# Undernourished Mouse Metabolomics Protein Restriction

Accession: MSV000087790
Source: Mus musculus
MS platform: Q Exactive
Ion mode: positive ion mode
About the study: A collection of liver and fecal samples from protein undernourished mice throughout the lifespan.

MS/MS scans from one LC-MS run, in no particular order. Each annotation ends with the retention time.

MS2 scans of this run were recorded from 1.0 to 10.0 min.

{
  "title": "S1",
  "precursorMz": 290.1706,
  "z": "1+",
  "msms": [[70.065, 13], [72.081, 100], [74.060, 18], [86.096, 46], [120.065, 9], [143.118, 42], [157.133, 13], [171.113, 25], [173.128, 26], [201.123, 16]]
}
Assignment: Likely formula C12H23N3O5 ([M+H]+, ion C12H24N3O5+). RT = 70 s.
Chance of each structure for C12H23N3O5 [M+H]+: Gly-Thr-Ile, CCC(C)C(NC(=O)C(NC(=O)CN)C(C)O)C(=O)O (0.08) | Ser-Ala-Ile, CCC(C)C(NC(=O)C(C)NC(=O)C(N)CO)C(=O)O (0.04) | Gly-Ile-Thr, CCC(C)C(NC(=O)CN)C(=O)NC(C(=O)O)C(C)O (0.04) | none of these (0.84)
Peaks: 201.123 C9H17N2O3+ | 173.128 C8H17N2O2+ | 171.113 C8H15N2O2+ | 157.133 C8H17N2O+ | 143.118 C7H15N2O+ | 120.065 C4H10NO3+ | 86.096 C5H12N+ | 74.060 C3H8NO+ | 72.081 C4H10N+ | 70.065 C4H8N+

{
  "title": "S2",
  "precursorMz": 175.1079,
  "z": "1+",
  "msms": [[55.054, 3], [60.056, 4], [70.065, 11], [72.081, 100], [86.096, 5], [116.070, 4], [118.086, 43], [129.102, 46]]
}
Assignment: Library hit: Gly-Val; C7H14N2O3; [M+H]+; CC(C)C(NC(=O)CN)C(=O)O. Stereochemistry is not determined. Class: Carboxylic acids and derivatives. RT = 73 s.
Peaks: 129.102 C6H13N2O+ | 118.086 C5H12NO2+ (piece *NC(C(=O)O)C(C)C) | 116.070 C5H10NO2+ (piece *NC(C(=O)O)C(C)C) | 86.096 C5H12N+ | 72.081 C4H10N+ valine immonium | 70.065 C4H8N+ | 55.054 C4H7+

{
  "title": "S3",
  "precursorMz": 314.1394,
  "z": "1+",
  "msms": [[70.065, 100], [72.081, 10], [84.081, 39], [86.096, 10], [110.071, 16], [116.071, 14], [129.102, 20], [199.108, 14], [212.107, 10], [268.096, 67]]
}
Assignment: Coumarin 314, CCOC(=O)c1cc2cc3c4c(c2oc1=O)CCCN4CCC3 or a close isomer (C18H19NO4, [M+H]+). Likely class: Coumarins and derivatives. RT = 63 s.
Chance of each structure for C18H19NO4 [M+H]+: Coumarin 314, CCOC(=O)c1cc2cc3c4c(c2oc1=O)CCCN4CCC3 (0.34) | none of these (0.66)
Peaks: 268.096 C16H14NO3+ | 212.107 C14H14NO+ | 116.071 C5H10NO2+ | 86.096 C5H12N+ | 84.081 C5H10N+ | 72.081 C4H10N+ | 70.065 C4H8N+

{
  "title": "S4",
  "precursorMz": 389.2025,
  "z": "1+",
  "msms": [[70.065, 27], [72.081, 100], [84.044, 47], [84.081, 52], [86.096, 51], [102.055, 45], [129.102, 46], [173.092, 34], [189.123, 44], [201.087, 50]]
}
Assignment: Likely formula C16H28N4O7 ([M+H]+, ion C16H29N4O7+). Likely class: Polypeptides. RT = 116 s.
Peaks: 201.087 C8H13N2O4+ | 189.123 C8H17N2O3+ | 173.092 C7H13N2O3+ | 129.102 C6H13N2O+ | 102.055 C4H8NO2+ | 86.096 C5H12N+ | 84.081 C5H10N+ | 84.044 C4H6NO+ | 72.081 C4H10N+ | 70.065 C4H8N+

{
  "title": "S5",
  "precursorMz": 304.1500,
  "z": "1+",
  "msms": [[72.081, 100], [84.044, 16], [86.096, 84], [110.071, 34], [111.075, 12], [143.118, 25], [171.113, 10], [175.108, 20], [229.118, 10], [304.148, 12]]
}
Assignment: Likely formula C12H21N3O6 ([M+H]+, ion C12H22N3O6+). RT = 83 s.
Chance of each structure for C12H21N3O6 [M+H]+: Val-Ala-Asp, CC(NC(=O)C(N)C(C)C)C(=O)NC(CC(=O)O)C(=O)O (0.10) | Gly-Ile-Asp, CCC(C)C(NC(=O)CN)C(=O)NC(CC(=O)O)C(=O)O (0.04) | none of these (0.86)
Peaks: 304.148 C12H22N3O6+ precursor | 229.118 C10H17N2O4+ | 175.108 C7H15N2O3+ | 171.113 C8H15N2O2+ | 143.118 C7H15N2O+ | 110.071 C5H8N3+ | 86.096 C5H12N+ | 84.044 C4H6NO+ | 72.081 C4H10N+

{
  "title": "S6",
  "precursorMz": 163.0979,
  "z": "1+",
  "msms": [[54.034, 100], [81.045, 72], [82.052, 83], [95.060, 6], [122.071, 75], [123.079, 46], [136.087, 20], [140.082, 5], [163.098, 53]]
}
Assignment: The ion is C8H11N4+. RT = 62 s.
Peaks: 163.098 C8H11N4+ precursor | 136.087 C7H10N3+ | 123.079 C6H9N3+• | 122.071 C6H8N3+ | 95.060 C5H7N2+ | 81.045 C4H5N2+ | 54.034 C3H4N+

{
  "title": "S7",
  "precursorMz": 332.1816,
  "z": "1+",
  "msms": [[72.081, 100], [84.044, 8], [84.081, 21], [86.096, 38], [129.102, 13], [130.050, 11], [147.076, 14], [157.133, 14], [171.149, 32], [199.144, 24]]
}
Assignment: Likely formula C14H25N3O6 ([M+H]+, ion C14H26N3O6+). RT = 83 s.
Chance of each structure for C14H25N3O6 [M+H]+: Val-Val-Asp, CC(C)C(N)C(=O)NC(C(=O)NC(CC(=O)O)C(=O)O)C(C)C (0.16) | none of these (0.84)
Peaks: 199.144 C10H19N2O2+ | 171.149 C9H19N2O+ | 157.133 C8H17N2O+ | 147.076 C5H11N2O3+ | 130.050 C5H8NO3+ | 129.102 C6H13N2O+ | 86.096 C5H12N+ | 84.081 C5H10N+ | 84.044 C4H6NO+ | 72.081 C4H10N+

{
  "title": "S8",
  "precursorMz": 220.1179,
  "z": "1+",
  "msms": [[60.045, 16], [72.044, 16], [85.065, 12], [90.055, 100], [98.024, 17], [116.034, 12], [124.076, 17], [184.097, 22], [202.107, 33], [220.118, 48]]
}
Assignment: pantothenic acid, C9H17NO5, [M+H]+, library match (level 2). SMILES CC(C)(CO)C(O)C(=O)NCCC(=O)O. Compound class: Organic oxygen compounds > Organooxygen compounds. RT = 119 s.
Peaks: 220.118 C9H18NO5+ precursor | 202.107 C9H16NO4+ | 184.097 C9H14NO3+ | 124.076 C7H10NO+ | 116.034 C4H6NO3+ (piece *C(=O)NCCC(=O)O) | 98.024 C4H4NO2+ | 90.055 C3H8NO2+ | 85.065 C5H9O+ | 72.044 C3H6NO+

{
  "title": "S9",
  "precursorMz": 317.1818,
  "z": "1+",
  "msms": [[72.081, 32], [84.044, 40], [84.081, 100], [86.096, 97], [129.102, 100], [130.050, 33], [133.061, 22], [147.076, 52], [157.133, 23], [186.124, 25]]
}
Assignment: Likely formula C13H24N4O5 ([M+H]+, ion C13H25N4O5+). RT = 76 s.
Chance of each structure for C13H24N4O5 [M+H]+: Gly-Ile-Gln, CCC(C)C(NC(=O)CN)C(=O)NC(CCC(N)=O)C(=O)O (0.09) | Gly-Leu-Gln, CC(C)CC(NC(=O)CN)C(=O)NC(CCC(N)=O)C(=O)O (0.05) | Leu-Ala-Asn, CC(C)CC(N)C(=O)NC(C)C(=O)NC(CC(N)=O)C(=O)O (0.04) | none of these (0.82)
Peaks: 186.124 C8H16N3O2+ | 157.133 C8H17N2O+ | 147.076 C5H11N2O3+ | 133.061 C4H9N2O3+ | 130.050 C5H8NO3+ | 129.102 C6H13N2O+ | 86.096 C5H12N+ | 84.081 C5H10N+ | 84.044 C4H6NO+ | 72.081 C4H10N+

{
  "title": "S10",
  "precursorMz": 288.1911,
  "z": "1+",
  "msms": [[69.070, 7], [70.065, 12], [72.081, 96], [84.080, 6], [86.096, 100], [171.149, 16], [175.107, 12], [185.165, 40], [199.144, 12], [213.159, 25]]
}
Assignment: Likely formula C13H25N3O4 ([M+H]+, ion C13H26N3O4+). Likely class: Polypeptides. RT = 100 s.
Chance of each structure for C13H25N3O4 [M+H]+: Ile-Val-Gly, CCC(C)C(N)C(=O)NC(C(=O)NCC(=O)O)C(C)C (0.43) | Val-Ile-Gly, CCC(C)C(NC(=O)C(N)C(C)C)C(=O)NCC(=O)O (0.04) | none of these (0.53)
Peaks: 213.159 C11H21N2O2+ | 199.144 C10H19N2O2+ | 185.165 C10H21N2O+ | 175.107 C7H15N2O3+ | 171.149 C9H19N2O+ | 86.096 C5H12N+ | 84.080 C5H10N+ | 72.081 C4H10N+ | 70.065 C4H8N+ | 69.070 C5H9+

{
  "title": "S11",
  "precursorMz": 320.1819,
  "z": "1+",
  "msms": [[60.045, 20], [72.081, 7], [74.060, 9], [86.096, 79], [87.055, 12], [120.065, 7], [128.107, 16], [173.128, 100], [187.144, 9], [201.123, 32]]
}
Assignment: Likely formula C13H25N3O6 ([M+H]+, ion C13H26N3O6+). Likely class: Polypeptides. RT = 82 s.
Chance of each structure for C13H25N3O6 [M+H]+: Ser-Ile-Thr, CCC(C)C(NC(=O)C(N)CO)C(=O)NC(C(=O)O)C(C)O (0.43) | Ser-Leu-Thr, CC(C)CC(NC(=O)C(N)CO)C(=O)NC(C(=O)O)C(C)O (0.07) | none of these (0.50)
Peaks: 201.123 C9H17N2O3+ | 187.144 C9H19N2O2+ | 173.128 C8H17N2O2+ | 128.107 C7H14NO+ | 120.065 C4H10NO3+ | 87.055 C3H7N2O+ | 86.096 C5H12N+ | 74.060 C3H8NO+ | 72.081 C4H10N+ | 60.045 C2H6NO+

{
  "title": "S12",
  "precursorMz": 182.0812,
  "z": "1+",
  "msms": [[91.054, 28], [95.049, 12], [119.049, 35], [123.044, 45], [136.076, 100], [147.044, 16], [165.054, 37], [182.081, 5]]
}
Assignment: The ion is C9H12NO3+. Likely class: Carboxylic acids and derivatives. RT = 64 s.
Peaks: 182.081 C9H12NO3+ precursor | 165.054 C9H9O3+ | 147.044 C9H7O2+ | 136.076 C8H10NO+ | 123.044 C7H7O2+ | 119.049 C8H7O+ | 95.049 C6H7O+ | 91.054 C7H7+

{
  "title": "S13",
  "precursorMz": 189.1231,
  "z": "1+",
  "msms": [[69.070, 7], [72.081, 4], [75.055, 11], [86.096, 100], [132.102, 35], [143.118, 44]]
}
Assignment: The ion is C8H17N2O3+. Likely class: Carboxylic acids and derivatives. RT = 112 s.
Peaks: 143.118 C7H15N2O+ | 132.102 C6H14NO2+ | 86.096 C5H12N+ | 75.055 C2H7N2O+ | 69.070 C5H9+

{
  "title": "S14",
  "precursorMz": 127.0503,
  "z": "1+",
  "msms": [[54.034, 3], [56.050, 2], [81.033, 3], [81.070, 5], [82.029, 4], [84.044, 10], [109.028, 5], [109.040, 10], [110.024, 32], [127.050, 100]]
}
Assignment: Formula C5H6N2O2, ion [M+H]+. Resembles Thymine (Cc1c[nH]c(=O)[nH]c1=O) but not peak for peak; possibly an isomer. Class: Organoheterocyclic compounds > Diazines. RT = 88 s.
Peaks: 127.050 C5H7N2O2+ precursor | 110.024 C5H4NO2+ | 109.040 C5H5N2O+ | 84.044 C4H6NO+ | 82.029 C4H4NO+ | 56.050 C3H6N+ | 54.034 C3H4N+

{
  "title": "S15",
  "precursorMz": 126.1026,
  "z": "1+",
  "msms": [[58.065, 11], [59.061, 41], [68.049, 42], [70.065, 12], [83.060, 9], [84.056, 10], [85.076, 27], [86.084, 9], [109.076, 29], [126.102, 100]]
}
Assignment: The ion is C6H12N3+. RT = 62 s.
Peaks: 126.102 C6H12N3+ precursor | 109.076 C6H9N2+ | 85.076 C4H9N2+ | 84.056 C3H6N3+ | 83.060 C4H7N2+ | 70.065 C4H8N+ | 68.049 C4H6N+ | 59.061 C2H7N2+ | 58.065 C3H8N+

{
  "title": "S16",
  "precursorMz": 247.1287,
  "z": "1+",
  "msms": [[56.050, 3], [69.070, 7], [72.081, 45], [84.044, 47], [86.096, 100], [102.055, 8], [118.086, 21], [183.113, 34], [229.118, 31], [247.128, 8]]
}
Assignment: Likely formula C10H18N2O5 ([M+H]+, ion C10H19N2O5+). Likely class: Carboxylic acids and derivatives. RT = 65 s.
Chance of each structure for C10H18N2O5 [M+H]+: Ile-Asp, CCC(C)C(N)C(=O)NC(CC(=O)O)C(=O)O (0.14) | Leu-Asp, CC(C)CC(N)C(=O)NC(CC(=O)O)C(=O)O (0.12) | Asp-Ile, CCC(C)C(NC(=O)C(N)CC(=O)O)C(=O)O (0.03) | none of these (0.71)
Peaks: 247.128 C10H19N2O5+ precursor | 229.118 C10H17N2O4+ | 183.113 C9H15N2O2+ | 118.086 C5H12NO2+ | 102.055 C4H8NO2+ | 86.096 C5H12N+ | 84.044 C4H6NO+ | 72.081 C4H10N+ | 69.070 C5H9+

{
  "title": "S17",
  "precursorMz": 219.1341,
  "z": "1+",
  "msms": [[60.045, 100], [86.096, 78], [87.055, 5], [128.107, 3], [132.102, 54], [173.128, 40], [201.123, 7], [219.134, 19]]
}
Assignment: [M+H]+, C9H18N2O4, CC(C)CC(NC(=O)C(N)CO)C(=O)O, Serylleucine [level 2] Stereochemistry is not determined. Belongs to Organic acids and derivatives > Carboxylic acids and derivatives. RT = 107 s.
Peaks: 219.134 C9H19N2O4+ precursor | 201.123 C9H17N2O3+ | 173.128 C8H17N2O2+ | 132.102 C6H14NO2+ | 128.107 C7H14NO+ | 87.055 C3H7N2O+ | 86.096 C5H12N+ | 60.045 C2H6NO+

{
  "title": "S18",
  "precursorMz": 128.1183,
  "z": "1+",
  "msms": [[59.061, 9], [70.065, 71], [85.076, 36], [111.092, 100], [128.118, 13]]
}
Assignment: The ion is C6H14N3+. RT = 62 s.
Chance of each structure for C6H13N3 [M+H]+: 2-(2-methyl-4,5-dihydroimidazol-1-yl)ethanamine, CC1=NCCN1CCN (0.10) | none of these (0.90)
Peaks: 128.118 C6H14N3+ precursor | 111.092 C6H11N2+ | 85.076 C4H9N2+ | 70.065 C4H8N+ | 59.061 C2H7N2+

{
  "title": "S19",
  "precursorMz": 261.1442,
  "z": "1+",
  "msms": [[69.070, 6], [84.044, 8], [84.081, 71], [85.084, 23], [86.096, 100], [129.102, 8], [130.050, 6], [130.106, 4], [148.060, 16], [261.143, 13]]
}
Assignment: Level 3: C11H20N2O5 | [M+H]+ | Leu-Glu or isomer | C(CCC(=O)O)(NC(=O)C(N)CC(C)C)C(=O)O. Compound class: Carboxylic acids and derivatives. RT = 67 s.
Peaks: 261.143 C11H21N2O5+ precursor | 148.060 C5H10NO4+ | 130.050 C5H8NO3+ | 129.102 C6H13N2O+ | 86.096 C5H12N+ | 84.081 C5H10N+ | 84.044 C4H6NO+ | 69.070 C5H9+

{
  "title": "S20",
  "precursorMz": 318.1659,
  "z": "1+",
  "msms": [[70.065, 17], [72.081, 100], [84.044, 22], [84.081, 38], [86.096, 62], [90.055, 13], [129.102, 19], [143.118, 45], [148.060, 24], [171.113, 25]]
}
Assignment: Likely formula C13H23N3O6 ([M+H]+, ion C13H24N3O6+). Likely class: Polypeptides. RT = 66 s.
Chance of each structure for C13H23N3O6 [M+H]+: Val-Ala-Glu, CC(NC(=O)C(N)C(C)C)C(=O)NC(CCC(=O)O)C(=O)O (0.22) | none of these (0.78)
Peaks: 171.113 C8H15N2O2+ | 148.060 C5H10NO4+ | 143.118 C7H15N2O+ | 129.102 C6H13N2O+ | 90.055 C3H8NO2+ | 86.096 C5H12N+ | 84.081 C5H10N+ | 84.044 C4H6NO+ | 72.081 C4H10N+ | 70.065 C4H8N+

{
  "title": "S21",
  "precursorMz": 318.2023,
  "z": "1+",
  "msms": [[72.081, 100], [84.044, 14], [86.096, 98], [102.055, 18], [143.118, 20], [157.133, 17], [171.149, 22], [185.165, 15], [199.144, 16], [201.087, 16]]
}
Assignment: Likely formula C14H27N3O5 ([M+H]+, ion C14H28N3O5+). Likely class: Polypeptides. RT = 118 s.
Peaks: 201.087 C8H13N2O4+ | 199.144 C10H19N2O2+ | 185.165 C10H21N2O+ | 171.149 C9H19N2O+ | 157.133 C8H17N2O+ | 143.118 C7H15N2O+ | 102.055 C4H8NO2+ | 86.096 C5H12N+ | 84.044 C4H6NO+ | 72.081 C4H10N+

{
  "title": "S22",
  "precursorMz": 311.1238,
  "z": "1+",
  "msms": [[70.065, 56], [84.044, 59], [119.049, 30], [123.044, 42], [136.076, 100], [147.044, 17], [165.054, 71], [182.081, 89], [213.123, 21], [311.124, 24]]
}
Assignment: Level 3: C14H18N2O6 | [M+H]+ | Glutamyltyrosine or isomer | NC(CCC(O)=NC(Cc1ccc(O)cc1)C(=O)O)C(=O)O. Class: Carboxylic acids and derivatives. RT = 110 s.
Peaks: 311.124 C14H19N2O6+ precursor | 182.081 C9H12NO3+ | 165.054 C9H9O3+ | 147.044 C9H7O2+ | 136.076 C8H10NO+ | 123.044 C7H7O2+ | 119.049 C8H7O+ | 84.044 C4H6NO+

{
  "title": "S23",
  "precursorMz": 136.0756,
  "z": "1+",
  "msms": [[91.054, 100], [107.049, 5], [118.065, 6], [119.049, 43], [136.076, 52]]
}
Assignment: The ion is C8H10NO+. May be an in-source fragment. RT = 68 s.
Peaks: 136.076 C8H10NO+ precursor | 119.049 C8H7O+ | 118.065 C8H8N+ | 107.049 C7H7O+ | 91.054 C7H7+

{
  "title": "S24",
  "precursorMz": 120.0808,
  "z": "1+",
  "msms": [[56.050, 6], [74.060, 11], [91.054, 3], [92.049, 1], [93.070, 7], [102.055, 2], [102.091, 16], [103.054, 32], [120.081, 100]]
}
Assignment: The ion is C8H10N+. May be an in-source fragment. RT = 81 s.
Peaks: 120.081 C8H10N+ precursor | 103.054 C8H7+ | 93.070 C7H9+ | 91.054 C7H7+ | 56.050 C3H6N+

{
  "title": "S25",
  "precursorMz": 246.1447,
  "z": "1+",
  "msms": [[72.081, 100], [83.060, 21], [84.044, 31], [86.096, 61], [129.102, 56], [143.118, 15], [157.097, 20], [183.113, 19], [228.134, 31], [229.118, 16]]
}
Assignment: Likely formula C10H19N3O4 ([M+H]+, ion C10H20N3O4+). Likely class: Carboxylic acids and derivatives. RT = 70 s.
Peaks: 229.118 C10H17N2O4+ | 228.134 C10H18N3O3+ | 183.113 C9H15N2O2+ | 157.097 C7H13N2O2+ | 143.118 C7H15N2O+ | 129.102 C6H13N2O+ | 86.096 C5H12N+ | 84.044 C4H6NO+ | 83.060 C4H7N2+ | 72.081 C4H10N+

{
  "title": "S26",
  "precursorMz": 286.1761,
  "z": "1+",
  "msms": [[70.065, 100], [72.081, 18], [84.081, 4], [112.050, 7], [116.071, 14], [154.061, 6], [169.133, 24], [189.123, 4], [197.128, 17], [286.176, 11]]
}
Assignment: Likely formula C13H23N3O4 ([M+H]+, ion C13H24N3O4+). RT = 92 s.
Peaks: 286.176 C13H24N3O4+ precursor | 197.128 C10H17N2O2+ | 169.133 C9H17N2O+ | 154.061 C6H8N3O2+ | 116.071 C5H10NO2+ | 112.050 C4H6N3O+ | 84.081 C5H10N+ | 72.081 C4H10N+ | 70.065 C4H8N+

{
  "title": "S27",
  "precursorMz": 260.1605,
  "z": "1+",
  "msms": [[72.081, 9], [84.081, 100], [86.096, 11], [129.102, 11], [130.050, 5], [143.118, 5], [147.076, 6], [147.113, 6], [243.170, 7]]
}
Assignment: Likely formula C11H21N3O4 ([M+H]+, ion C11H22N3O4+). RT = 69 s.
Peaks: 147.113 C6H15N2O2+ | 147.076 C5H11N2O3+ | 143.118 C7H15N2O+ | 130.050 C5H8NO3+ | 129.102 C6H13N2O+ | 86.096 C5H12N+ | 84.081 C5H10N+ | 72.081 C4H10N+

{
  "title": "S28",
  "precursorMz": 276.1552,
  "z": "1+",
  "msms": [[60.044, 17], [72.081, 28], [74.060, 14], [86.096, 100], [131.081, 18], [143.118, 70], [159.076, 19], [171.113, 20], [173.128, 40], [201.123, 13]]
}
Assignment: Likely formula C11H21N3O5 ([M+H]+, ion C11H22N3O5+). Likely class: Polypeptides. RT = 82 s.
Chance of each structure for C11H21N3O5 [M+H]+: Gly-Leu-Ser, CC(C)CC(NC(=O)CN)C(=O)NC(CO)C(=O)O (0.15) | none of these (0.85)
Peaks: 201.123 C9H17N2O3+ | 173.128 C8H17N2O2+ | 171.113 C8H15N2O2+ | 159.076 C6H11N2O3+ | 143.118 C7H15N2O+ | 131.081 C5H11N2O2+ | 86.096 C5H12N+ | 74.060 C3H8NO+ | 72.081 C4H10N+ | 60.044 C2H6NO+

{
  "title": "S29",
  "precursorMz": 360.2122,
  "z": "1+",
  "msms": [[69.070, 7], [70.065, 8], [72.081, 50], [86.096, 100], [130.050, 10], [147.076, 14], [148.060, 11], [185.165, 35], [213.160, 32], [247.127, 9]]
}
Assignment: Likely formula C16H29N3O6 ([M+H]+, ion C16H30N3O6+). Likely class: Polypeptides. RT = 123 s.
Chance of each structure for C16H29N3O6 [M+H]+: Ile-Val-Glu, CCC(C)C(N)C(=O)NC(C(=O)NC(CCC(=O)O)C(=O)O)C(C)C (0.48) | Leu-Val-Glu, CC(C)CC(N)C(=O)NC(C(=O)NC(CCC(=O)O)C(=O)O)C(C)C (0.06) | Val-Ile-Glu, CCC(C)C(NC(=O)C(N)C(C)C)C(=O)NC(CCC(=O)O)C(=O)O (0.04) | none of these (0.42)
Peaks: 213.160 C11H21N2O2+ | 185.165 C10H21N2O+ | 148.060 C5H10NO4+ | 147.076 C5H11N2O3+ | 130.050 C5H8NO3+ | 86.096 C5H12N+ | 72.081 C4H10N+ | 70.065 C4H8N+ | 69.070 C5H9+

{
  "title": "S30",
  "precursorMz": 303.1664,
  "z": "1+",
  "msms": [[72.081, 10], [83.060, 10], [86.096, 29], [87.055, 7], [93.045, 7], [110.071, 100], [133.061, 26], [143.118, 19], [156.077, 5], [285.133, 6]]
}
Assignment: Likely formula C12H22N4O5 ([M+H]+, ion C12H23N4O5+). RT = 80 s.
Peaks: 156.077 C6H10N3O2+ | 143.118 C7H15N2O+ | 133.061 C4H9N2O3+ | 110.071 C5H8N3+ | 93.045 C5H5N2+ | 87.055 C3H7N2O+ | 86.096 C5H12N+ | 83.060 C4H7N2+ | 72.081 C4H10N+

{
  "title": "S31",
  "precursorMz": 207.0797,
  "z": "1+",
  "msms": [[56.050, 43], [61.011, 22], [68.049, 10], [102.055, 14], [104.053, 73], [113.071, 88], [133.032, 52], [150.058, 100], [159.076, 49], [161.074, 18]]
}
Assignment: C7H14N2O3S, seen as [M+H]+. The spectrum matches Glycyl-dl-methionine, CSCCC(NC(=O)CN)C(=O)O (MSI level 2). Compound class: Organic acids and derivatives / Carboxylic acids and derivatives. RT = 70 s.
Peaks: 161.074 C6H13N2OS+ | 159.076 C6H11N2O3+ | 150.058 C5H12NO2S+ (piece *NC(CCSC)C(=O)O) | 133.032 C5H9O2S+ (piece *C(CCSC)C(=O)O) | 113.071 C5H9N2O+ | 104.053 C4H10NS+ | 102.055 C4H8NO2+ | 68.049 C4H6N+ | 61.011 C2H5S+ | 56.050 C3H6N+
